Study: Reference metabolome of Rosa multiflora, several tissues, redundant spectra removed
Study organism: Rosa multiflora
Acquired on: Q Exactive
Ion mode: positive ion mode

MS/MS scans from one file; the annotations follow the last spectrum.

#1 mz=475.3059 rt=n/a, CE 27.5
55.055:394[C4H7+] 67.055:502[C5H7+] 79.055:400[C6H7+] 81.071:692[C6H9+] 83.086:397[C6H11+] 91.055:479[C7H7+] 93.071:659[C7H9+] 95.086:739[C7H11+] 99.081:999[C6H11O+] 105.070:674[C8H9+] 107.086:653[C8H11+] 109.102:500[C8H13+] 119.086:944[C9H11+] 121.102:563[C9H13+] 131.086:476[C10H11+] 133.101:912[C10H13+] 143.086:425[C11H11+] 145.101:670[C11H13+] 147.117:403[C11H15+] 157.101:729[C12H13+] 159.117:391[C12H15+] 169.101:506[C13H13+] 171.117:440[C13H15+] 321.221:887 383.222:435 393.279:395[C27H37O2+] 439.279:821 457.330:949
#2 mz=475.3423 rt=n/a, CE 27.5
67.055:48 81.071:80[C6H9+] 91.055:65[C7H7+] 93.070:80[C7H9+] 95.086:79[C7H11+] 99.081:207 105.070:99[C8H9+] 107.086:109[C8H11+] 109.065:52[C7H9O+] 109.102:85[C8H13+] 119.086:137[C9H11+] 121.101:102[C9H13+] 127.076:65 131.086:69[C10H11+] 133.101:103[C10H13+] 135.117:59[C10H15+] 145.101:123[C11H13+] 159.117:112[C12H15+] 173.133:92[C13H17+] 187.149:87[C14H19+] 201.128:55[C14H17O+] 205.159:69[C14H21O+] 219.138:80 223.169:70 385.276:59 439.321:120[C29H43O3+] 457.332:999[C29H45O4+] 475.344:98[precursor]
#3 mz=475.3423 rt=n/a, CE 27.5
79.055:196[C6H7+] 81.071:305[C6H9+] 91.055:252[C7H7+] 93.071:378[C7H9+] 95.086:391[C7H11+] 99.081:196 105.070:757[C8H9+] 107.086:388[C8H11+] 109.065:186 109.102:177[C8H13+] 119.086:758[C9H11+] 121.101:413[C9H13+] 131.086:384[C10H11+] 133.102:383[C10H13+] 145.101:345[C11H13+] 147.117:221[C11H15+] 159.117:320[C12H15+] 173.133:489[C13H17+] 175.148:447[C13H19+] 185.133:213[C14H17+] 187.148:198[C14H19+] 191.143:520[C13H19O+] 203.143:999[C14H19O+] 221.154:472[C14H21O2+] 239.164:655[C14H23O3+] 439.321:211[C29H43O3+] 457.332:714[C29H45O4+] 475.343:985[precursor]
#4 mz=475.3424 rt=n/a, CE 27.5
81.071:74[C6H9+] 93.071:59[C7H9+] 95.086:71[C7H11+] 105.071:63[C8H9+] 107.086:55[C8H11+] 109.102:80[C8H13+] 119.086:80[C9H11+] 121.101:57[C9H13+] 133.101:89[C10H13+] 145.102:57[C11H13+] 147.117:49[C11H15+] 159.117:53[C12H15+] 173.133:52[C13H17+] 187.149:70[C14H19+] 201.128:106[C14H17O+] 205.159:66[C14H21O+] 219.138:41 457.332:999[C29H45O4+] 475.343:207[precursor]
#5 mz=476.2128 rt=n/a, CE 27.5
55.019:102[C3H3O+] 57.034:295[C3H5O+] 61.029:206[C2H5O2+] 69.034:476[C4H5O+] 71.013:45[C3H3O2+] 73.029:844[C3H5O2+] 81.034:97[C5H5O+] 85.029:999[C4H5O2+] 87.045:86[C4H7O2+] 97.029:880[C5H5O2+] 99.045:56[C5H7O2+] 105.070:66[C8H9+] 109.029:103[C6H5O2+] 115.039:440[C5H7O3+] 124.052:65 127.039:372[C6H7O3+] 133.050:601[C5H9O4+] 137.060:145[C8H9O2+] 145.050:546[C6H9O4+] 150.077:57[C5H12NO4+] 163.060:170[C6H11O5+] 165.091:222[C10H13O2+] 180.087:48[C6H14NO5+] 199.061:40[C9H11O5+] 201.091:43[C13H13O2+] 223.059:49 241.071:88[C11H13O6+] 259.081:81[C11H15O7+]
#6 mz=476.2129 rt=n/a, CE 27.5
57.034:174[C3H5O+] 66.934:49 67.055:87[C5H7+] 69.034:752[C4H5O+] 70.022:46 85.029:535[C4H5O2+] 87.045:503[C4H7O2+] 91.055:53[C7H7+] 96.939:49 97.029:642[C5H5O2+] 97.065:51[C6H9O+] 105.070:118[C8H9+] 107.086:69[C8H11+] 109.029:53[C6H5O2+] 115.039:756[C5H7O3+] 123.081:53[C8H11O+] 125.098:48 127.039:83[C6H7O3+] 133.050:999[C5H9O4+] 137.059:139[C8H9O2+] 145.050:74[C6H9O4+] 163.039:58[C9H7O3+] 165.091:197[C10H13O2+] 189.090:71 201.092:79[C13H13O2+] 287.055:127 459.163:50
#7 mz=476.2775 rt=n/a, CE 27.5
55.055:77[C4H7+] 57.034:60[C3H5O+] 67.055:290[C5H7+] 69.071:73[C5H9+] 79.055:139[C6H7+] 81.071:235[C6H9+] 91.055:75[C7H7+] 93.071:171[C7H9+] 95.086:199[C7H11+] 105.070:51[C8H9+] 107.086:76[C8H11+] 109.102:78[C8H13+] 119.086:45[C9H11+] 121.101:57[C9H13+] 335.258:999[C21H35O3+] 458.335:47
#8 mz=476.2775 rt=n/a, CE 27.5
55.055:93[C4H7+] 57.034:49[C3H5O+] 62.061:388[C2H8NO+] 67.055:288[C5H7+] 69.071:74[C5H9+] 79.055:194[C6H7+] 81.071:266[C6H9+] 83.086:42[C6H11+] 91.055:109[C7H7+] 93.071:247[C7H9+] 95.086:233[C7H11+] 98.985:112[H4O4P+] 105.071:94[C8H9+] 107.086:134[C8H11+] 109.102:92[C8H13+] 119.086:82[C9H11+] 121.102:107[C9H13+] 131.086:46[C10H11+] 133.101:87[C10H13+] 135.117:49[C10H15+] 145.101:42[C11H13+] 261.220:83 304.264:101[C20H34NO+] 335.258:999[C21H35O3+] 458.334:42

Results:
1 (475.3059): The ion is C28H43O6+. Confidence 1.00.
Structure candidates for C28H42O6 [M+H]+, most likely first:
  Ambruticin, CCC1OC(C(C)=CC(C)C=CC2C(C)C2C=CC2OC(CC(=O)O)CC(O)C2O)CC=C1C: 0.26
  other: 0.74
2 (475.3423): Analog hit: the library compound | COC(=O)CCC(C)C1CCC2C3CC(=O)C4CC(O)CCC4(C)C3CCC12C | [M+H]+ | delta +70.0419 | +C4H6O. Ion C29H47O5+, neutral C29H46O5. The link is tentative.
3 (475.3423): Level 3: related to the [M+H]+ ion of 9-acetyl-17-hydroxy-10,14-dimethyl-20-oxahexacyclo[11.9.0.0<2,10>.0<4,9>.0<14, 19>.0<19,21>]docosane, CC(=O)C12CCCCC1CC1C3CC4OC45CC(O)CCC5(C)C3CCC12C, with +C4H8O2 (+88.0524 Da). Formula C29H46O5, [M+H]+. The formula is firmer than the structure.
4 (475.3424): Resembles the [M+H]+ spectrum of a known compound (COC(=O)CCC(C)C1CCC2C3CC(=O)C4CC(O)CCC4(C)C3CCC12C, m/z 405.2999); the precursor differs by +C4H6O. Formula C29H46O5, [M+H]+. The link is tentative.
5 (476.2128): Ion C21H34NO11+, likely [M+NH4]+ of C21H30O11; structure open.
Structure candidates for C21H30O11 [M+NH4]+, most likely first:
  Gein, C=CCc1ccc(OC2OC(COC3OCC(O)C(O)C3O)C(O)C(O)C2O)c(OC)c1: 0.44
  other: 0.56
6 (476.2129): Ion C21H34NO11+, likely [M+NH4]+ of C21H30O11; structure open. Confidence 0.97.
Structure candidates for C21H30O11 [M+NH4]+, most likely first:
  2-Methoxy-4-allylphenyl 6-O-apio-furanosyl-glucopyranoside, C=CCc1ccc(OC2OC(COC3OCC(O)(CO)C3O)C(O)C(O)C2O)c(OC)c1: 0.50
  Gein, C=CCc1ccc(OC2OC(COC3OCC(O)C(O)C3O)C(O)C(O)C2O)c(OC)c1: 0.04
  other: 0.46
7 (476.2775): Lipid: LPE 18:3 (C23H42NO7P, [M+H]+).
8 (476.2775): [M+H]+ of LPE 18:3, C23H42NO7P (rule-based lipid annotation).
